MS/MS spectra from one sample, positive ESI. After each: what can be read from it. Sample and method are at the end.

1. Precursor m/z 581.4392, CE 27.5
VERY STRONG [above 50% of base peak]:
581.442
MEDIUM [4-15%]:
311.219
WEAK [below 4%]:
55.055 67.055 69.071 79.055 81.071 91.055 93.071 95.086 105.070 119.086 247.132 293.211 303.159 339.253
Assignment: Ion C32H62NaO7+, likely [M+Na]+ of C32H62O7; structure open.
Peaks: m/z 581.442 precursor; m/z 339.253 C20H35O4+; m/z 311.219 C16H32NaO4+; m/z 293.211 C18H29O3+; m/z 119.086 C9H11+; m/z 105.070 C8H9+; m/z 95.086 C7H11+; m/z 93.071 C7H9+; m/z 91.055 C7H7+; m/z 81.071 C6H9+; m/z 79.055 C6H7+; m/z 69.071 C5H9+; m/z 67.055 C5H7+; m/z 55.055 C4H7+

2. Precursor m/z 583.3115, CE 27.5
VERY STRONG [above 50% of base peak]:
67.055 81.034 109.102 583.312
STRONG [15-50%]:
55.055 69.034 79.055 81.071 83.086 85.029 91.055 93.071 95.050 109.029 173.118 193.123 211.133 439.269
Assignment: Ion formula C30H47O11+; adduct and structure open.
Peaks: m/z 583.312 precursor; m/z 439.269 C24H39O7+; m/z 211.133 C12H19O3+; m/z 193.123 C12H17O2+; m/z 173.118 C9H17O3+; m/z 109.102 C8H13+; m/z 109.029 C6H5O2+; m/z 95.050 C6H7O+; m/z 93.071 C7H9+; m/z 91.055 C7H7+; m/z 85.029 C4H5O2+; m/z 83.086 C6H11+; m/z 81.071 C6H9+; m/z 81.034 C5H5O+; m/z 79.055 C6H7+; m/z 69.034 C4H5O+; m/z 67.055 C5H7+; m/z 55.055 C4H7+

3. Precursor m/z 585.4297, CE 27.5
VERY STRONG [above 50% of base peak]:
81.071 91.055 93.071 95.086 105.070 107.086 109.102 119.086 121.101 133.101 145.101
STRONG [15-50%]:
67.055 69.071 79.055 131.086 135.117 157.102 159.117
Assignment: Ion formula C40H57O3+; adduct and structure open. Likely class: Prenol lipids.
Peaks: m/z 159.117 C12H15+; m/z 157.102 C12H13+; m/z 145.101 C11H13+; m/z 135.117 C10H15+; m/z 133.101 C10H13+; m/z 131.086 C10H11+; m/z 121.101 C9H13+; m/z 119.086 C9H11+; m/z 109.102 C8H13+; m/z 107.086 C8H11+; m/z 105.070 C8H9+; m/z 95.086 C7H11+; m/z 93.071 C7H9+; m/z 91.055 C7H7+; m/z 81.071 C6H9+; m/z 79.055 C6H7+; m/z 69.071 C5H9+; m/z 67.055 C5H7+

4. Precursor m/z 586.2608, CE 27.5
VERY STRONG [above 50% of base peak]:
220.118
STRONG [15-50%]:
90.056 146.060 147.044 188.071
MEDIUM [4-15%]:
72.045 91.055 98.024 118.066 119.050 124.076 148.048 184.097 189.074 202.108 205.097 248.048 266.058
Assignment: Unknown.

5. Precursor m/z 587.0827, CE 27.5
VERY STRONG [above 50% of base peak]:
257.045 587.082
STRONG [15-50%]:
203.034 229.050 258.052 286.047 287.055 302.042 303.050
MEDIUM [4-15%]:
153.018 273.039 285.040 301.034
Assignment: Ion formula C30H19O13+; adduct and structure open. Likely class: Flavonoids.
Peaks: m/z 587.082 precursor; m/z 303.050 C15H11O7+; m/z 302.042 C15H10O7+•; m/z 301.034 C15H9O7+; m/z 287.055 C15H11O6+; m/z 286.047 C15H10O6+•; m/z 285.040 C15H9O6+; m/z 273.039 C14H9O6+; m/z 258.052 C14H10O5+•; m/z 257.045 C14H9O5+; m/z 229.050 C13H9O4+; m/z 203.034 C11H7O4+; m/z 153.018 C7H5O4+

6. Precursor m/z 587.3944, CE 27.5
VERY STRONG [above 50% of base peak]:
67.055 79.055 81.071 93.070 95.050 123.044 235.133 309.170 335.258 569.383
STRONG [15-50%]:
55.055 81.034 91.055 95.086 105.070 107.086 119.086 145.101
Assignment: Ion formula C35H55O7+; adduct and structure open.
Peaks: m/z 569.383 C35H53O6+ (loss of H2O); m/z 335.258 C21H35O3+; m/z 309.170 C17H25O5+; m/z 235.133 C14H19O3+; m/z 145.101 C11H13+; m/z 123.044 C7H7O2+; m/z 119.086 C9H11+; m/z 107.086 C8H11+; m/z 105.070 C8H9+; m/z 95.086 C7H11+; m/z 95.050 C6H7O+; m/z 93.070 C7H9+; m/z 91.055 C7H7+; m/z 81.071 C6H9+; m/z 81.034 C5H5O+; m/z 79.055 C6H7+; m/z 67.055 C5H7+; m/z 55.055 C4H7+

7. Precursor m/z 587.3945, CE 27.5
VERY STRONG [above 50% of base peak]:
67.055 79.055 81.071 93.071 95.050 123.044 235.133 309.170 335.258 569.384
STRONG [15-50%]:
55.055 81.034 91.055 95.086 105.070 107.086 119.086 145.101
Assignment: Ion formula C35H55O7+; adduct and structure open.
Peaks: m/z 569.384 C35H53O6+ (loss of H2O); m/z 335.258 C21H35O3+; m/z 309.170 C17H25O5+; m/z 235.133 C14H19O3+; m/z 145.101 C11H13+; m/z 123.044 C7H7O2+; m/z 119.086 C9H11+; m/z 107.086 C8H11+; m/z 105.070 C8H9+; m/z 95.086 C7H11+; m/z 95.050 C6H7O+; m/z 93.071 C7H9+; m/z 91.055 C7H7+; m/z 81.071 C6H9+; m/z 81.034 C5H5O+; m/z 79.055 C6H7+; m/z 67.055 C5H7+; m/z 55.055 C4H7+

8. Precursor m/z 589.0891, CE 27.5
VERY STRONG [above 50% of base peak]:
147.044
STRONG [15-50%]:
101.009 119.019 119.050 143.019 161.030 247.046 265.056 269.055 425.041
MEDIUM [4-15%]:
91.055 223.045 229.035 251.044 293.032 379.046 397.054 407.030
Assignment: Unknown.

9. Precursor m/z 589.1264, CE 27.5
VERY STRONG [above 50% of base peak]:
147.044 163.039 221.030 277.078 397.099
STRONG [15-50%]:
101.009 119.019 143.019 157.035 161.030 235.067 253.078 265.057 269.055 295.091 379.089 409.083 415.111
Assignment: Formula only (level 4): C20H19F3N8O10, [M+H]+.
Peaks: m/z 163.039 C9H7O3+; m/z 147.044 C9H7O2+

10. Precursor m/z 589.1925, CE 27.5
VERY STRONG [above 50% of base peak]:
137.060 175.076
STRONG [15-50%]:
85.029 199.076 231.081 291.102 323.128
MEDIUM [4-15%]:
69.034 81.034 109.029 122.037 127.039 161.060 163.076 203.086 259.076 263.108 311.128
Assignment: Ion formula C29H33O13+; adduct and structure open.
Peaks: m/z 323.128 C20H19O4+; m/z 311.128 C19H19O4+; m/z 291.102 C19H15O3+; m/z 263.108 C18H15O2+; m/z 259.076 C18H11O2+; m/z 231.081 C17H11O+; m/z 203.086 C16H11+; m/z 199.076 C13H11O2+; m/z 175.076 C11H11O2+; m/z 163.076 C10H11O2+; m/z 161.060 C10H9O2+; m/z 137.060 C8H9O2+; m/z 127.039 C6H7O3+; m/z 109.029 C6H5O2+; m/z 85.029 C4H5O2+; m/z 81.034 C5H5O+; m/z 69.034 C4H5O+

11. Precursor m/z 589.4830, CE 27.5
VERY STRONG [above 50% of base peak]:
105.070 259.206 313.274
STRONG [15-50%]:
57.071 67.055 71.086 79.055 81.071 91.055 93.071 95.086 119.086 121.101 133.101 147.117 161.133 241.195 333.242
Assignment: Ion C37H65O5+, likely [M+H]+ of C37H64O5; structure open. Likely class: Glycerolipids.
Peaks: m/z 333.242 C21H33O3+; m/z 313.274 C19H37O3+; m/z 259.206 C18H27O+; m/z 241.195 C18H25+; m/z 161.133 C12H17+; m/z 147.117 C11H15+; m/z 133.101 C10H13+; m/z 121.101 C9H13+; m/z 119.086 C9H11+; m/z 105.070 C8H9+; m/z 95.086 C7H11+; m/z 93.071 C7H9+; m/z 91.055 C7H7+; m/z 81.071 C6H9+; m/z 79.055 C6H7+; m/z 71.086 C5H11+; m/z 67.055 C5H7+; m/z 57.071 C4H9+

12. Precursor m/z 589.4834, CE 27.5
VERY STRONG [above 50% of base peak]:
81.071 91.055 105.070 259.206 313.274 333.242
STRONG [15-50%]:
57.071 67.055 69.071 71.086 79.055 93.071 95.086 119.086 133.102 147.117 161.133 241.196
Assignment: Ion C37H65O5+, likely [M+H]+ of C37H64O5; structure open. Likely class: Glycerolipids.
Peaks: m/z 333.242 C21H33O3+; m/z 313.274 C19H37O3+; m/z 259.206 C18H27O+; m/z 241.196 C18H25+; m/z 161.133 C12H17+; m/z 147.117 C11H15+; m/z 133.102 C10H13+; m/z 119.086 C9H11+; m/z 105.070 C8H9+; m/z 95.086 C7H11+; m/z 93.071 C7H9+; m/z 91.055 C7H7+; m/z 81.071 C6H9+; m/z 79.055 C6H7+; m/z 71.086 C5H11+; m/z 69.071 C5H9+; m/z 67.055 C5H7+; m/z 57.071 C4H9+

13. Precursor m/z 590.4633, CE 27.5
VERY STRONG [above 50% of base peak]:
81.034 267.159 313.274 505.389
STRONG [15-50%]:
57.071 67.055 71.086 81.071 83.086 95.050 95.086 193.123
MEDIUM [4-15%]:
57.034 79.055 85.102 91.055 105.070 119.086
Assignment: Ion C32H64NO8+, likely [M+NH4]+ of C32H60O8; structure open.
Peaks: m/z 505.389 C31H53O5+ (loss of CH11NO3); m/z 313.274 C19H37O3+; m/z 267.159 C15H23O4+; m/z 193.123 C12H17O2+; m/z 119.086 C9H11+; m/z 105.070 C8H9+; m/z 95.086 C7H11+; m/z 95.050 C6H7O+; m/z 91.055 C7H7+; m/z 85.102 C6H13+; m/z 83.086 C6H11+; m/z 81.071 C6H9+; m/z 81.034 C5H5O+; m/z 79.055 C6H7+; m/z 71.086 C5H11+; m/z 67.055 C5H7+; m/z 57.071 C4H9+; m/z 57.034 C3H5O+

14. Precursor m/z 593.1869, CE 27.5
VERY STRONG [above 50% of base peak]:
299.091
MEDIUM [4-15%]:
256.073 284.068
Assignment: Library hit: COc1ccc(-c2coc3cc(OC4OC(COC5OCC(O)(CO)C5O)C(O)C(O)C4O)c(OC)cc3c2=O)cc1; C28H32O14; [M+H]+. A positional isomer or stereoisomer could give the same spectrum. Compound class: Phenylpropanoids and polyketides / Isoflavonoids.
Peaks: m/z 299.091 C17H15O5+; m/z 284.068 C16H12O5+•

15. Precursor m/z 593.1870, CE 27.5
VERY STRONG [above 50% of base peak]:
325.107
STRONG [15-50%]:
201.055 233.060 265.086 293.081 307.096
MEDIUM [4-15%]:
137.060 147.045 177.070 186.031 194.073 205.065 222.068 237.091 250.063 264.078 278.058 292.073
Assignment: Ion formula C28H33O14+; adduct and structure open.
Peaks: m/z 325.107 C19H17O5+; m/z 307.096 C19H15O4+; m/z 293.081 C18H13O4+; m/z 292.073 C18H12O4+•; m/z 265.086 C17H13O3+; m/z 250.063 C16H10O3+•; m/z 237.091 C16H13O2+; m/z 233.060 C16H9O2+; m/z 222.068 C15H10O2+•; m/z 205.065 C15H9O+; m/z 201.055 C12H9O3+; m/z 177.070 C14H9+; m/z 147.045 C9H7O2+; m/z 137.060 C8H9O2+

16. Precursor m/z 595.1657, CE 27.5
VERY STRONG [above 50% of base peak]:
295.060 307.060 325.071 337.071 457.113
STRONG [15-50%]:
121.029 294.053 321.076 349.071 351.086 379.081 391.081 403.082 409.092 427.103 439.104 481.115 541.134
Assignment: [M+H]+ of Vicenin 2 (C27H30O15); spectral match. O=c1cc(-c2ccc(O)cc2)oc2c(C3OC(CO)C(O)C(O)C3O)c(O)c(C3OC(CO)C(O)C(O)C3O)c(O)c12 The spectrum does not separate it from 5,7-dihydroxy-3-(4-hydroxyphenyl)-6,8-bis[3,4,5-trihydroxy-6-(hydroxymethyl)oxan-2-yl]chromen-4-one (O=c1c(-c2ccc(O)cc2)coc2c(C3OC(CO)C(O)C(O)C3O)c(O)c(C3OC(CO)C(O)C(O)C3O)c(O)c12). (Phenylpropanoids and polyketides / Flavonoids).
Peaks: m/z 541.134 C27H25O12+ (loss of 3 H2O); m/z 481.115 C25H21O10+; m/z 457.113 C23H21O10+; m/z 427.103 C22H19O9+; m/z 337.071 C19H13O6+; m/z 325.071 C18H13O6+; m/z 321.076 C19H13O5+; m/z 307.060 C18H11O5+; m/z 295.060 C17H11O5+; m/z 294.053 C17H10O5+•; m/z 121.029 C7H5O2+

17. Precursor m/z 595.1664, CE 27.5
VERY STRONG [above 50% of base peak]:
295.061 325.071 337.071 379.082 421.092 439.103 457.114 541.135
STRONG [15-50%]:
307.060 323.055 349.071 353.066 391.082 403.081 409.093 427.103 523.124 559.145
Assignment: [M+H]+ of C27H30O15. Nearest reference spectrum Vicenin 2, O=c1cc(-c2ccc(O)cc2)oc2c(C3OC(CO)C(O)C(O)C3O)c(O)c(C3OC(CO)C(O)C(O)C3O)c(O)c12; the fit is partial, so an isomer is as likely. The isomer 5,7-dihydroxy-3-(4-hydroxyphenyl)-6,8-bis[3,4,5-trihydroxy-6-(hydroxymethyl)oxan-2-yl]chromen-4-one (O=c1c(-c2ccc(O)cc2)coc2c(C3OC(CO)C(O)C(O)C3O)c(O)c(C3OC(CO)C(O)C(O)C3O)c(O)c12) fits about as well. Belongs to Phenylpropanoids and polyketides / Flavonoids.
Peaks: m/z 559.145 C27H27O13+ (loss of 2 H2O); m/z 541.135 C27H25O12+ (loss of 3 H2O); m/z 523.124 C27H23O11+ (loss of H8O4); m/z 457.114 C23H21O10+; m/z 427.103 C22H19O9+; m/z 337.071 C19H13O6+; m/z 325.071 C18H13O6+; m/z 307.060 C18H11O5+; m/z 295.061 C17H11O5+

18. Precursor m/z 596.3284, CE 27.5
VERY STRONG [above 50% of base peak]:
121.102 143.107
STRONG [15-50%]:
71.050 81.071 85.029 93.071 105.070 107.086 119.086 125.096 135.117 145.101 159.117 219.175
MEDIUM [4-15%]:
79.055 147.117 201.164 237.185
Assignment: Ion C27H50NO13+, likely [M+NH4]+ of C27H46O13; structure open.
Peaks: m/z 237.185 C15H25O2+; m/z 219.175 C15H23O+; m/z 201.164 C15H21+; m/z 159.117 C12H15+; m/z 147.117 C11H15+; m/z 145.101 C11H13+; m/z 143.107 C8H15O2+; m/z 135.117 C10H15+; m/z 125.096 C8H13O+; m/z 121.102 C9H13+; m/z 119.086 C9H11+; m/z 107.086 C8H11+; m/z 105.070 C8H9+; m/z 93.071 C7H9+; m/z 85.029 C4H5O2+; m/z 81.071 C6H9+; m/z 79.055 C6H7+; m/z 71.050 C4H7O+

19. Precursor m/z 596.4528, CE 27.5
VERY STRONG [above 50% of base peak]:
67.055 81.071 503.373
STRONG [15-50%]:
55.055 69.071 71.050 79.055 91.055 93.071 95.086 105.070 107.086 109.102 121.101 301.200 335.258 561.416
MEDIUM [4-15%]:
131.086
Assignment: Ion C34H62NO7+, likely [M+NH4]+ of C34H58O7; structure open.
Peaks: m/z 561.416 C34H57O6+ (loss of H2O + NH3); m/z 503.373 C31H51O5+ (loss of C3H11NO2); m/z 335.258 C21H35O3+; m/z 131.086 C10H11+; m/z 121.101 C9H13+; m/z 109.102 C8H13+; m/z 107.086 C8H11+; m/z 105.070 C8H9+; m/z 95.086 C7H11+; m/z 93.071 C7H9+; m/z 91.055 C7H7+; m/z 81.071 C6H9+; m/z 79.055 C6H7+; m/z 71.050 C4H7O+; m/z 69.071 C5H9+; m/z 67.055 C5H7+; m/z 55.055 C4H7+

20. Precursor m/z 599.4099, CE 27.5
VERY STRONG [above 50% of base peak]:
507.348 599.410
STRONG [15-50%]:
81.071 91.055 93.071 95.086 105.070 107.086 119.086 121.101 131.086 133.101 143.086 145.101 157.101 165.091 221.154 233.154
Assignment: Ion formula C40H55O4+; adduct and structure open. Likely class: Prenol lipids.
Peaks: m/z 599.410 precursor; m/z 507.348 C33H47O4+ (loss of C7H8); m/z 233.154 C15H21O2+; m/z 221.154 C14H21O2+; m/z 165.091 C10H13O2+; m/z 157.101 C12H13+; m/z 145.101 C11H13+; m/z 143.086 C11H11+; m/z 133.101 C10H13+; m/z 131.086 C10H11+; m/z 121.101 C9H13+; m/z 119.086 C9H11+; m/z 107.086 C8H11+; m/z 105.070 C8H9+; m/z 95.086 C7H11+; m/z 93.071 C7H9+; m/z 91.055 C7H7+; m/z 81.071 C6H9+

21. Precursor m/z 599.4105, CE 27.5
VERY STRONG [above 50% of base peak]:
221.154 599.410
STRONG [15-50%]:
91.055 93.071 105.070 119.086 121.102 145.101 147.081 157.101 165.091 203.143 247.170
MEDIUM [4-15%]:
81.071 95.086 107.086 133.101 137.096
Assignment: Ion formula C40H55O4+; adduct and structure open. Likely class: Prenol lipids.
Peaks: m/z 599.410 precursor; m/z 247.170 C16H23O2+; m/z 221.154 C14H21O2+; m/z 203.143 C14H19O+; m/z 165.091 C10H13O2+; m/z 157.101 C12H13+; m/z 147.081 C10H11O+; m/z 145.101 C11H13+; m/z 137.096 C9H13O+; m/z 133.101 C10H13+; m/z 121.102 C9H13+; m/z 119.086 C9H11+; m/z 107.086 C8H11+; m/z 105.070 C8H9+; m/z 95.086 C7H11+; m/z 93.071 C7H9+; m/z 91.055 C7H7+; m/z 81.071 C6H9+

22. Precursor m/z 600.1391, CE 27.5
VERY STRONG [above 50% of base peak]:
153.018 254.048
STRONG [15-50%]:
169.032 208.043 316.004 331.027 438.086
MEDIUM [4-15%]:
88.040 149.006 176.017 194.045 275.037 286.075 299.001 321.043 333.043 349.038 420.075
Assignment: Formula only (level 4): ion C25H30NO14S+; adduct uncertain.
Peaks: m/z 438.086 C19H20NO9S+; m/z 420.075 C19H18NO8S+; m/z 349.038 C16H13O7S+; m/z 333.043 C16H13O6S+; m/z 331.027 C16H11O6S+; m/z 316.004 C15H8O6S+•; m/z 286.075 C12H16NO5S+; m/z 254.048 C11H12NO4S+; m/z 208.043 C10H10NO2S+; m/z 194.045 C9H8NO4+; m/z 176.017 C9H6NOS+; m/z 169.032 C8H9O2S+; m/z 153.018 C7H5O4+; m/z 149.006 C8H5OS+

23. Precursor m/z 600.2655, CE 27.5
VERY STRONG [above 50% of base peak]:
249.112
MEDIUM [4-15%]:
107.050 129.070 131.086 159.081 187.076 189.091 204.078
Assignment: Ion C28H42NO13+, likely [M+NH4]+ of C28H38O13; structure open. Likely class: Lignan glycosides.
Ranked candidates for C28H38O13 [M+NH4]+: Lyoniresinol 9'-glucoside, COc1cc(C2c3c(cc(OC)c(O)c3OC)CC(CO)C2COC2OC(CO)C(O)C(O)C2O)cc(OC)c1O, p=0.26; Lyoniresinol 9-glucoside, COc1cc(C2c3c(cc(OC)c(O)c3OC)CC(COC3OC(CO)C(O)C(O)C3O)C2CO)cc(OC)c1O, p=0.07; other, p=0.67
Peaks: m/z 249.112 C14H17O4+; m/z 189.091 C12H13O2+; m/z 187.076 C12H11O2+; m/z 159.081 C11H11O+; m/z 131.086 C10H11+; m/z 129.070 C10H9+; m/z 107.050 C7H7O+

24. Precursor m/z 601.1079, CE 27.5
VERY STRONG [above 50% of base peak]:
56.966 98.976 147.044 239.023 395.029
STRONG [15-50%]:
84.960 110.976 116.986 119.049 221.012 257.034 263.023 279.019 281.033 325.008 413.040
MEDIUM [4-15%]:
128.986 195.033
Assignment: Unknown.

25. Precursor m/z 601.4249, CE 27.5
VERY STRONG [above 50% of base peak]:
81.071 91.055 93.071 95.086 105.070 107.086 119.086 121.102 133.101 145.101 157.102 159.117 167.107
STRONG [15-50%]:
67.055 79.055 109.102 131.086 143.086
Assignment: Ion formula C40H57O4+; adduct and structure open. Likely class: Prenol lipids.
Peaks: m/z 167.107 C10H15O2+; m/z 159.117 C12H15+; m/z 157.102 C12H13+; m/z 145.101 C11H13+; m/z 143.086 C11H11+; m/z 133.101 C10H13+; m/z 131.086 C10H11+; m/z 121.102 C9H13+; m/z 119.086 C9H11+; m/z 109.102 C8H13+; m/z 107.086 C8H11+; m/z 105.070 C8H9+; m/z 95.086 C7H11+; m/z 93.071 C7H9+; m/z 91.055 C7H7+; m/z 81.071 C6H9+; m/z 79.055 C6H7+; m/z 67.055 C5H7+

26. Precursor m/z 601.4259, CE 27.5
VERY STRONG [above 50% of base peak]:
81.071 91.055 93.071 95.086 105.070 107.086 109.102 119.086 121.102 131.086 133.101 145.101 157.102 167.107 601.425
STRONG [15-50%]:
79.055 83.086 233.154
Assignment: Ion formula C40H57O4+; adduct and structure open. Likely class: Prenol lipids.
Peaks: m/z 601.425 precursor; m/z 233.154 C15H21O2+; m/z 167.107 C10H15O2+; m/z 157.102 C12H13+; m/z 145.101 C11H13+; m/z 133.101 C10H13+; m/z 131.086 C10H11+; m/z 121.102 C9H13+; m/z 119.086 C9H11+; m/z 109.102 C8H13+; m/z 107.086 C8H11+; m/z 105.070 C8H9+; m/z 95.086 C7H11+; m/z 93.071 C7H9+; m/z 91.055 C7H7+; m/z 83.086 C6H11+; m/z 81.071 C6H9+; m/z 79.055 C6H7+

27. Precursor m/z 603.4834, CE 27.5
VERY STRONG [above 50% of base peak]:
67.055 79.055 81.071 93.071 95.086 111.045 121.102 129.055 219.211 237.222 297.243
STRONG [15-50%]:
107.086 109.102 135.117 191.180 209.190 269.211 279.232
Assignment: Ion formula C34H67O8+; adduct and structure open. Likely class: Fatty Acyls.
Peaks: m/z 297.243 C18H33O3+; m/z 279.232 C18H31O2+; m/z 269.211 C16H29O3+; m/z 237.222 C16H29O+; m/z 219.211 C16H27+; m/z 209.190 C14H25O+; m/z 191.180 C14H23+; m/z 135.117 C10H15+; m/z 129.055 C6H9O3+; m/z 121.102 C9H13+; m/z 111.045 C6H7O2+; m/z 109.102 C8H13+; m/z 107.086 C8H11+; m/z 95.086 C7H11+; m/z 93.071 C7H9+; m/z 81.071 C6H9+; m/z 79.055 C6H7+; m/z 67.055 C5H7+

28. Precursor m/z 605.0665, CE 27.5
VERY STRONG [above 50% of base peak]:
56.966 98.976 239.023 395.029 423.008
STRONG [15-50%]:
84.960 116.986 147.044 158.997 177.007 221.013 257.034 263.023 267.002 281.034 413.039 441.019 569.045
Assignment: No annotation.

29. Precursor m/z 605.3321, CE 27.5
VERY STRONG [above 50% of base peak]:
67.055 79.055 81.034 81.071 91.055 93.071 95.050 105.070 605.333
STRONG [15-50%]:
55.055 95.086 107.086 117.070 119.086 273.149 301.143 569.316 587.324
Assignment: Ion formula C33H49O10+; adduct and structure open.
Peaks: m/z 605.333 precursor; m/z 273.149 C17H21O3+; m/z 119.086 C9H11+; m/z 117.070 C9H9+; m/z 107.086 C8H11+; m/z 105.070 C8H9+; m/z 95.086 C7H11+; m/z 95.050 C6H7O+; m/z 93.071 C7H9+; m/z 91.055 C7H7+; m/z 81.071 C6H9+; m/z 81.034 C5H5O+; m/z 79.055 C6H7+; m/z 67.055 C5H7+; m/z 55.055 C4H7+

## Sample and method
Organism listed for the study: Rhynchosia volubilis
Instrument: Q Exactive
Study: Reference metabolome of Rhynchosia volubilis, several tissues, redundant spectra removed
